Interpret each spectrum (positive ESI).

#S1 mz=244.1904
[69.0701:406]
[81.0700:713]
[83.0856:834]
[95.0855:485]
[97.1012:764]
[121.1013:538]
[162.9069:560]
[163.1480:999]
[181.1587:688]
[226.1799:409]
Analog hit: Brassylic acid | O=C(O)CCCCCCCCCCCC(=O)O | [M+H]+ | delta -0.9840 | +HN -O. 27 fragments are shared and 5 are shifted. That gives C13H25NO3 ([M+H]+). Reads as O replaced by NH (such as acid to amide). The scaffold is a hypothesis. Retention time: 7.0 min.
Peaks: m/z 69.0701 C5H9+ | m/z 81.0700 C6H9+ | m/z 83.0856 C6H11+ | m/z 95.0855 C7H11+ | m/z 97.1012 C7H13+ | m/z 121.1013 C9H13+ | m/z 163.1480 C12H19+ loss of CH7NO3 | m/z 181.1587 C12H21O+ loss of CH5NO2 | m/z 226.1799 C13H24NO2+ loss of H2O

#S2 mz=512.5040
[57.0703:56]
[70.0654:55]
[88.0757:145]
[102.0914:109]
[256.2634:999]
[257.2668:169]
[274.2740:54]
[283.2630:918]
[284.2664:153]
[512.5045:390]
Composition C32H66NO3+; not identified further. Retention time: 7.0 min.
Peaks: m/z 57.0703 C4H9+ | m/z 70.0654 C4H8N+ | m/z 88.0757 C4H10NO+ | m/z 102.0914 C5H12NO+ | m/z 256.2634 C16H34NO+ | m/z 274.2740 C16H36NO2+ | m/z 283.2630 C18H35O2+ | m/z 512.5045 C32H66NO3+ precursor

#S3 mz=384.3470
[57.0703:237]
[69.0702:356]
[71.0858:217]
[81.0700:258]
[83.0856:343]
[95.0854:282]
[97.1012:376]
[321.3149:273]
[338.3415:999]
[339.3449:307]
C23H46NO3+; most likely C23H45NO3 as [M+H]+. No structure assigned. Retention time: 7.0 min.
Peaks: m/z 57.0703 C4H9+ | m/z 69.0702 C5H9+ | m/z 71.0858 C5H11+ | m/z 81.0700 C6H9+ | m/z 83.0856 C6H11+ | m/z 95.0854 C7H11+ | m/z 97.1012 C7H13+ | m/z 321.3149 C22H41O+ loss of CH5NO2 | m/z 338.3415 C22H44NO+ loss of CH2O2

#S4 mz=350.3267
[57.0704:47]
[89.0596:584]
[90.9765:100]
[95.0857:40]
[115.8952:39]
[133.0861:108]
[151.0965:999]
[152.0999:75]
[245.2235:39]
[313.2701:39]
C19H44NO4+; most likely C19H40O4 as [M+NH4]+. No structure assigned. Class: Organooxygen compounds. Retention time: 7.0 min.
Possible structures for C19H40O4 [M+NH4]+ (probability): 2-[2-(2-tridecoxyethoxy)ethoxy]ethanol, CCCCCCCCCCCCCOCCOCCOCCO 0.50 | 2-[2-(2-tridecan-2-yloxyethoxy)ethoxy]ethanol, CCCCCCCCCCCC(C)OCCOCCOCCO 0.09 | other 0.41
Peaks: m/z 57.0704 C4H9+ | m/z 95.0857 C7H11+ | m/z 151.0965 C6H15O4+

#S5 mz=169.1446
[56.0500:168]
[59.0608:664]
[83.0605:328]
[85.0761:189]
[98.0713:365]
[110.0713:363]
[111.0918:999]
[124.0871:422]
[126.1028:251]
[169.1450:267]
Composition C8H17N4+; not identified further. Retention time: 7.2 min.
Peaks: m/z 56.0500 C3H6N+ | m/z 59.0608 C2H7N2+ | m/z 83.0605 C4H7N2+ loss of C4H10N2 | m/z 85.0761 C4H9N2+ loss of C4H8N2 | m/z 98.0713 C4H8N3+ loss of C4H9N | m/z 110.0713 C5H8N3+ loss of C3H9N | m/z 111.0918 C6H11N2+ loss of C2H6N2 | m/z 124.0871 C6H10N3+ loss of C2H7N | m/z 126.1028 C6H12N3+ loss of C2H5N | m/z 169.1450 C8H17N4+ precursor

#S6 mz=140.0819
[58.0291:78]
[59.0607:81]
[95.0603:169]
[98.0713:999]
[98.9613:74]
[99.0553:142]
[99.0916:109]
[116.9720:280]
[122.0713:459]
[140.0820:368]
C6H10N3O+; most likely C6H9N3O as [M+H]+. No structure assigned. Retention time: 7.2 min.
Peaks: m/z 58.0291 C2H4NO+ loss of C4H6N2 | m/z 59.0607 C2H7N2+ loss of C4H3NO | m/z 95.0603 C5H7N2+ loss of CH3NO | m/z 98.0713 C4H8N3+ loss of C2H2O | m/z 99.0553 C4H7N2O+ loss of C2H3N | m/z 122.0713 C6H8N3+ loss of H2O | m/z 140.0820 C6H10N3O+ precursor

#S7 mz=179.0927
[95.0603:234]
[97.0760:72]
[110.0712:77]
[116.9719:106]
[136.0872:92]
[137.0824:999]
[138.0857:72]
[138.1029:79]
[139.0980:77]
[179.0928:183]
Composition C8H11N4O+; not identified further. Retention time: 7.3 min.
Peaks: m/z 95.0603 C5H7N2+ loss of C3H4N2O | m/z 97.0760 C5H9N2+ loss of C3H2N2O | m/z 110.0712 C5H8N3+ loss of C3H3NO | m/z 136.0872 C7H10N3+ loss of HNCO | m/z 137.0824 C6H9N4+ loss of C2H2O | m/z 179.0928 C8H11N4O+ precursor

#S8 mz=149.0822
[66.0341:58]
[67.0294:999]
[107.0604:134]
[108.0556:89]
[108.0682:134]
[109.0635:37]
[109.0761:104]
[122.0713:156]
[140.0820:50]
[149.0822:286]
Composition C7H9N4+; not identified further. Retention time: 7.3 min.
Peaks: m/z 66.0341 C4H4N+ loss of C3H5N3 | m/z 67.0294 C3H3N2+ loss of C4H6N2 | m/z 107.0604 C6H7N2+ loss of CH2N2 | m/z 108.0556 C5H6N3+ loss of C2H3N | m/z 108.0682 C6H8N2+• | m/z 109.0761 C6H9N2+ loss of CN2 | m/z 122.0713 C6H8N3+ loss of HCN | m/z 149.0822 C7H9N4+ precursor

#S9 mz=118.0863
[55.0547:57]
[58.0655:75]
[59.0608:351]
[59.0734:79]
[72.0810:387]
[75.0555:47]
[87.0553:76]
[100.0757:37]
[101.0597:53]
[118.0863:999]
Composition C5H12NO2+; not identified further. Retention time: 7.3 min.
Peaks: m/z 55.0547 C4H7+ loss of CH5NO2 | m/z 58.0655 C3H8N+ loss of C2H4O2 | m/z 72.0810 C4H10N+ loss of CH2O2 | m/z 100.0757 C5H10NO+ loss of H2O | m/z 101.0597 C5H9O2+ loss of NH3 | m/z 118.0863 C5H12NO2+ precursor

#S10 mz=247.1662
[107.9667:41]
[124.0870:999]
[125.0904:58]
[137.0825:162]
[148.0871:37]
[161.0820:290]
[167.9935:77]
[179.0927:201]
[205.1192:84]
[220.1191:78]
Composition C12H19N6+; not identified further. Retention time: 7.3 min.
Peaks: m/z 124.0870 C6H10N3+ | m/z 137.0825 C6H9N4+ | m/z 161.0820 C8H9N4+ loss of C4H10N2 | m/z 205.1192 C9H13N6+ loss of C3H6

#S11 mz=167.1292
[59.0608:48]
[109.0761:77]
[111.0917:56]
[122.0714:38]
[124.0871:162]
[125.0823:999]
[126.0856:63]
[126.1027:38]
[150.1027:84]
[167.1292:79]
Composition C8H15N4+; not identified further. Retention time: 7.4 min.
Peaks: m/z 59.0608 C2H7N2+ | m/z 109.0761 C6H9N2+ loss of C2H6N2 | m/z 111.0917 C6H11N2+ loss of C2H4N2 | m/z 124.0871 C6H10N3+ loss of C2H5N | m/z 125.0823 C5H9N4+ loss of C3H6 | m/z 150.1027 C8H12N3+ loss of NH3 | m/z 167.1292 C8H15N4+ precursor

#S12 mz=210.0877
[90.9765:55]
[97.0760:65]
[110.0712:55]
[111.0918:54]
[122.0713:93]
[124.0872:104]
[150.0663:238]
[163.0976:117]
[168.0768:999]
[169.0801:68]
Composition C9H12N3O3+; not identified further. Retention time: 7.4 min.
Peaks: m/z 97.0760 C5H9N2+ | m/z 110.0712 C5H8N3+ | m/z 111.0918 C6H11N2+ loss of C3HNO3 | m/z 122.0713 C6H8N3+ loss of C3H4O3 | m/z 124.0872 C6H10N3+ loss of C3H2O3 | m/z 150.0663 C7H8N3O+ loss of C2H4O2 | m/z 168.0768 C7H10N3O2+ loss of C2H2O

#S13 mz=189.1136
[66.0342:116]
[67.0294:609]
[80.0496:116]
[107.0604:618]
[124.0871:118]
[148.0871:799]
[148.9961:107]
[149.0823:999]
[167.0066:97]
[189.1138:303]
Tentative composition C10H13N4+. Retention time: 7.6 min.
Peaks: m/z 66.0342 C4H4N+ | m/z 67.0294 C3H3N2+ | m/z 80.0496 C5H6N+ | m/z 107.0604 C6H7N2+ loss of C4H6N2 | m/z 124.0871 C6H10N3+ loss of C4H3N | m/z 148.0871 C8H10N3+ loss of C2H3N | m/z 149.0823 C7H9N4+ loss of C3H4 | m/z 189.1138 C10H13N4+ precursor

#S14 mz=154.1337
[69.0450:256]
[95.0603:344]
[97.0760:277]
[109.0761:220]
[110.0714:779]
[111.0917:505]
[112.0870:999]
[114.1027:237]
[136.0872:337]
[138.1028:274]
C8H16N3+; most likely C8H15N3 as [M+H]+. No structure assigned. Retention time: 7.7 min.
Peaks: m/z 69.0450 C3H5N2+ loss of C5H11N | m/z 95.0603 C5H7N2+ loss of C3H9N | m/z 97.0760 C5H9N2+ loss of C3H7N | m/z 109.0761 C6H9N2+ loss of C2H7N | m/z 110.0714 C5H8N3+ loss of C3H8 | m/z 111.0917 C6H11N2+ loss of C2H5N | m/z 112.0870 C5H10N3+ loss of C3H6 | m/z 114.1027 C5H12N3+ loss of C3H4 | m/z 138.1028 C7H12N3+ loss of CH4

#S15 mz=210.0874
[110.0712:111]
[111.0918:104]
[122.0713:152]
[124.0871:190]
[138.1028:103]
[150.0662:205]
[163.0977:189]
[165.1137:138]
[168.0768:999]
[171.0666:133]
Composition C9H12N3O3+; not identified further. Retention time: 7.8 min.
Peaks: m/z 110.0712 C5H8N3+ | m/z 111.0918 C6H11N2+ loss of C3HNO3 | m/z 122.0713 C6H8N3+ loss of C3H4O3 | m/z 124.0871 C6H10N3+ loss of C3H2O3 | m/z 138.1028 C7H12N3+ loss of C2O3 | m/z 150.0662 C7H8N3O+ loss of C2H4O2 | m/z 168.0768 C7H10N3O2+ loss of C2H2O

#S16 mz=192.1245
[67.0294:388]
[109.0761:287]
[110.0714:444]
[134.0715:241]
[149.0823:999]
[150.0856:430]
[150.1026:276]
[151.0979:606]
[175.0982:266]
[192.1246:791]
Tentative composition C9H14N5+. Retention time: 7.9 min.
Peaks: m/z 67.0294 C3H3N2+ | m/z 109.0761 C6H9N2+ loss of C3H5N3 | m/z 110.0714 C5H8N3+ loss of C4H6N2 | m/z 134.0715 C7H8N3+ loss of C2H6N2 | m/z 149.0823 C7H9N4+ loss of C2H5N | m/z 150.1026 C8H12N3+ loss of CH2N2 | m/z 151.0979 C7H11N4+ loss of C2H3N | m/z 175.0982 C9H11N4+ loss of NH3 | m/z 192.1246 C9H14N5+ precursor

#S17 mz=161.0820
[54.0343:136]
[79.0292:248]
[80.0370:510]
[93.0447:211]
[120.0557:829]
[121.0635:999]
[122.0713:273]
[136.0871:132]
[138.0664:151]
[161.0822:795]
Level 3: related to the [M+H-H2O]+ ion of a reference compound, CCc1noc(C2CN=CNC2)n1, with -H2 (-2.0157 Da). 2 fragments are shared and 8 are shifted. That gives C8H9N4+. Treat the relationship as a lead only. Retention time: 8.1 min.
Peaks: m/z 54.0343 C3H4N+ | m/z 79.0292 C4H3N2+ loss of C4H6N2 | m/z 80.0370 C4H4N2+• | m/z 93.0447 C5H5N2+ loss of C3H4N2 | m/z 120.0557 C6H6N3+ loss of C2H3N | m/z 121.0635 C6H7N3+• | m/z 122.0713 C6H8N3+ loss of C2HN | m/z 161.0822 C8H9N4+ precursor

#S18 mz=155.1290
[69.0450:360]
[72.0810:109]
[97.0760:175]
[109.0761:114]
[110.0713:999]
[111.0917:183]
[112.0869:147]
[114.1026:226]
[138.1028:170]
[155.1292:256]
Composition C7H15N4+; not identified further. Retention time: 8.2 min.
Peaks: m/z 69.0450 C3H5N2+ loss of C4H10N2 | m/z 72.0810 C4H10N+ loss of C3H5N3 | m/z 97.0760 C5H9N2+ loss of C2H6N2 | m/z 109.0761 C6H9N2+ loss of CH6N2 | m/z 110.0713 C5H8N3+ loss of C2H7N | m/z 111.0917 C6H11N2+ loss of CH4N2 | m/z 112.0869 C5H10N3+ loss of C2H5N | m/z 114.1026 C5H12N3+ loss of C2H3N | m/z 138.1028 C7H12N3+ loss of NH3 | m/z 155.1292 C7H15N4+ precursor

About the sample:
Species: Homo sapiens
Acquired on: Q Exactive
Study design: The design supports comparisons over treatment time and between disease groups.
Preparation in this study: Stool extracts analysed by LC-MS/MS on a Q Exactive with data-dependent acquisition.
Time: week 4
Material: feces
Clinical group: Crohn's disease
Title: Untargeted Metabolomics Samples UCSD
